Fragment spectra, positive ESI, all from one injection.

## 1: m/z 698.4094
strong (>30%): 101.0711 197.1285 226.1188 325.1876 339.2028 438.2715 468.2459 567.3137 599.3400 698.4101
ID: C32H56N7O10+; most likely C32H55N7O10 as [M+H]+. No structure assigned. Class: Carboxylic acids and derivatives. RT = 201 s.
Peak assignments: m/z 698.4101 C32H56N7O10+ (precursor); m/z 599.3400 C27H47N6O9+ (loss of C5H9NO); m/z 468.2459 C21H34N5O7+; m/z 325.1876 C15H25N4O4+; m/z 226.1188 C10H16N3O3+; m/z 197.1285 C10H17N2O2+; m/z 101.0711 C4H9N2O+

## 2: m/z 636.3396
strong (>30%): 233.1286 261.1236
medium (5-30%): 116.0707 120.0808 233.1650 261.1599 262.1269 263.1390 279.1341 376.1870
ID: C34H46N5O7+; most likely C34H45N5O7 as [M+H]+. No structure assigned. RT = 202 s.
Structure candidates for C34H45N5O7 [M+H]+, most likely first: 0.07 CCC(C)C(NC(=O)C(N)Cc1ccccc1)C(=O)N1CCCC1C(=O)NC(Cc1ccc(O)cc1)C(=O)N1CCCC1C(=O)O (in silico); 0.05 CC(C)CC(NC(=O)C(N)Cc1ccccc1)C(=O)N1CCCC1C(=O)NC(Cc1ccc(O)cc1)C(=O)N1CCCC1C(=O)O (in silico); 0.88 not listed
Peak assignments: m/z 376.1870 C19H26N3O5+; m/z 279.1341 C14H19N2O4+; m/z 263.1390 C14H19N2O3+; m/z 261.1599 C15H21N2O2+; m/z 261.1236 C14H17N2O3+; m/z 233.1650 C14H21N2O+; m/z 233.1286 C13H17N2O2+; m/z 120.0808 C8H10N+; m/z 116.0707 C5H10NO2+

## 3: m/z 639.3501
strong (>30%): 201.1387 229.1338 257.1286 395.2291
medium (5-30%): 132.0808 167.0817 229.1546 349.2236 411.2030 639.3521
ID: C33H47N6O7+; most likely C33H46N6O7 as [M+H]+. No structure assigned. RT = 215 s.
Peak assignments: m/z 639.3521 C33H47N6O7+ (precursor); m/z 411.2030 C22H27N4O4+; m/z 395.2291 C19H31N4O5+; m/z 257.1286 C15H17N2O2+; m/z 229.1546 C11H21N2O3+; m/z 229.1338 C14H17N2O+; m/z 201.1387 C13H17N2+; m/z 167.0817 C8H11N2O2+; m/z 132.0808 C9H10N+

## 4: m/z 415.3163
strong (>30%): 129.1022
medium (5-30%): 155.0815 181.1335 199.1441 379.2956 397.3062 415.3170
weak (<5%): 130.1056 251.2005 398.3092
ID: Ion formula probably C22H43N2O5+. RT = 274 s.
Structure candidates for C22H42N2O5 [M+H]+, most likely first: 0.15 CCCCCCCCCCC(CC(=O)NC(CCCCN)C(=O)OCC)C(=O)O; 0.04 NCCCCC(NC(=O)CCCCCCCCCCCCCCC(=O)O)C(=O)O (in silico); 0.03 NCCCCC(NC(=O)CCCCCCCCC(=O)CCCCCCO)C(=O)O (in silico); 0.78 not listed
Peak assignments: m/z 415.3170 C22H43N2O5+ (precursor); m/z 397.3062 C22H41N2O4+ (loss of H2O); m/z 379.2956 C22H39N2O3+ (loss of 2 H2O); m/z 199.1441 C10H19N2O2+; m/z 181.1335 C10H17N2O+; m/z 155.0815 C7H11N2O2+

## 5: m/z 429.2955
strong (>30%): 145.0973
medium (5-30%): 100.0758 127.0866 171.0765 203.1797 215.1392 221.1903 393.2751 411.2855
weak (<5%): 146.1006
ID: C22H41N2O6+; most likely C22H40N2O6 as [M+H]+. No structure assigned. Class: Carboxylic acids and derivatives. RT = 320 s.
Peak assignments: m/z 411.2855 C22H39N2O5+ (loss of H2O); m/z 393.2751 C22H37N2O4+ (loss of 2 H2O); m/z 221.1903 C15H25O+; m/z 215.1392 C10H19N2O3+; m/z 203.1797 C15H23+; m/z 171.0765 C7H11N2O3+; m/z 145.0973 C6H13N2O2+; m/z 127.0866 C6H11N2O+; m/z 100.0758 C5H10NO+

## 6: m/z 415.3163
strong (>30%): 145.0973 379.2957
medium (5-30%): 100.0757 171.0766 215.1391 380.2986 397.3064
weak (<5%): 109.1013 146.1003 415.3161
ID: C22H43N2O5+; most likely C22H42N2O5 as [M+H]+. No structure assigned. Class: Carboxylic acids and derivatives. RT = 321 s.
Peak assignments: m/z 415.3161 C22H43N2O5+ (precursor); m/z 397.3064 C22H41N2O4+ (loss of H2O); m/z 379.2957 C22H39N2O3+ (loss of 2 H2O); m/z 215.1391 C10H19N2O3+; m/z 171.0766 C7H11N2O3+; m/z 145.0973 C6H13N2O2+; m/z 109.1013 C8H13+; m/z 100.0757 C5H10NO+

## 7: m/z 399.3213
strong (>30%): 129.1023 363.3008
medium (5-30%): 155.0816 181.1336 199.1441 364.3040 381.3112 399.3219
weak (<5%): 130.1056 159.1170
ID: C22H43N2O4+; most likely C22H42N2O4 as [M+H]+. No structure assigned. RT = 332 s.
Structure candidates for C22H42N2O4 [M+H]+, most likely first: 0.27 2,6-bis(octanoylamino)hexanoic acid, CCCCCCCC(=O)NCCCCC(NC(=O)CCCCCCC)C(=O)O; 0.07 2-(butanoylamino)-6-(dodecanoylamino)hexanoic acid, CCCCCCCCCCCC(=O)NCCCCC(NC(=O)CCC)C(=O)O; 0.66 not listed
Peak assignments: m/z 399.3219 C22H43N2O4+ (precursor); m/z 381.3112 C22H41N2O3+ (loss of H2O); m/z 363.3008 C22H39N2O2+ (loss of 2 H2O); m/z 199.1441 C10H19N2O2+; m/z 181.1336 C10H17N2O+; m/z 155.0816 C7H11N2O2+

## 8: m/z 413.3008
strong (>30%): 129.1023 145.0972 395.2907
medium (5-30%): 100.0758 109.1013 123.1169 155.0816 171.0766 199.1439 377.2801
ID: C22H41N2O5+; most likely C22H40N2O5 as [M+H]+. No structure assigned. RT = 336 s.
Peak assignments: m/z 395.2907 C22H39N2O4+ (loss of H2O); m/z 377.2801 C22H37N2O3+ (loss of 2 H2O); m/z 199.1439 C10H19N2O2+; m/z 171.0766 C7H11N2O3+; m/z 155.0816 C7H11N2O2+; m/z 145.0972 C6H13N2O2+; m/z 123.1169 C9H15+; m/z 109.1013 C8H13+; m/z 100.0758 C5H10NO+

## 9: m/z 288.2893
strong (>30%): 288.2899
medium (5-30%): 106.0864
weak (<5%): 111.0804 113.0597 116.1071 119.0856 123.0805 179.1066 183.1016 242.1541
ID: Composition C17H38NO2+; not identified further. Class: Fatty Acyls. RT = 340 s.
Peak assignments: m/z 288.2899 C17H38NO2+ (precursor); m/z 111.0804 C7H11O+

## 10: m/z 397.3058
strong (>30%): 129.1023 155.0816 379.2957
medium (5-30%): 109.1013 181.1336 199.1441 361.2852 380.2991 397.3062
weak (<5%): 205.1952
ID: C22H41N2O4+; most likely C22H40N2O4 as [M+H]+. No structure assigned. Class: Carboxylic acids and derivatives. RT = 343 s.
Peak assignments: m/z 397.3062 C22H41N2O4+ (precursor); m/z 379.2957 C22H39N2O3+ (loss of H2O); m/z 361.2852 C22H37N2O2+ (loss of 2 H2O); m/z 205.1952 C15H25+; m/z 199.1441 C10H19N2O2+; m/z 181.1336 C10H17N2O+; m/z 155.0816 C7H11N2O2+; m/z 109.1013 C8H13+

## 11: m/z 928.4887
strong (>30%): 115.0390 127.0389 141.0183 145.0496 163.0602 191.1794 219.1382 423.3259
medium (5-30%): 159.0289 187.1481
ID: C46H74NO18+; most likely C46H70O18 as [M+NH4]+. No structure assigned. RT = 347 s.
Peak assignments: m/z 423.3259 C29H43O2+; m/z 219.1382 C14H19O2+; m/z 191.1794 C14H23+; m/z 187.1481 C14H19+; m/z 163.0602 C6H11O5+; m/z 159.0289 C6H7O5+; m/z 145.0496 C6H9O4+; m/z 141.0183 C6H5O4+; m/z 127.0389 C6H7O3+; m/z 115.0390 C5H7O3+

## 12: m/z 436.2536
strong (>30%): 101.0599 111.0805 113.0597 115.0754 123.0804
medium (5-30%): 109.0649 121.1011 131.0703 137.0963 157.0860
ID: C20H38NO9+; most likely C20H34O9 as [M+NH4]+. No structure assigned. RT = 367 s.
Peak assignments: m/z 157.0860 C8H13O3+; m/z 137.0963 C9H13O+; m/z 131.0703 C6H11O3+; m/z 123.0804 C8H11O+; m/z 121.1011 C9H13+; m/z 115.0754 C6H11O2+; m/z 113.0597 C6H9O2+; m/z 111.0805 C7H11O+; m/z 109.0649 C7H9O+; m/z 101.0599 C5H9O2+

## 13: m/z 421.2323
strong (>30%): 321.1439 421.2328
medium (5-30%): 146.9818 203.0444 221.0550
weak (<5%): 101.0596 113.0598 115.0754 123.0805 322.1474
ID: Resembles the [M+Na]+ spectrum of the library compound (CCCCOCCOP(=O)(OCCOCCCC)OCCOCCC(C)O, m/z 437.2275); the precursor differs by -O. Ion C18H39NaO7P+, neutral C18H39O7P. The scaffold is a hypothesis. RT = 448 s.
Peak assignments: m/z 421.2328 C18H39NaO7P+ (precursor); m/z 321.1439 C12H27NaO6P+; m/z 221.0550 C6H15NaO5P+; m/z 203.0444 C6H13NaO4P+; m/z 146.9818 C2H5NaO4P+; m/z 123.0805 C8H11O+

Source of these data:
Species: Streptomyces sp.
MS platform: Q Exactive
Method: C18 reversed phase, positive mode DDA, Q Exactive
Medium: ISP-2 agar
Time: 14 days
Material: culture extract
Extract: methanol
Dataset: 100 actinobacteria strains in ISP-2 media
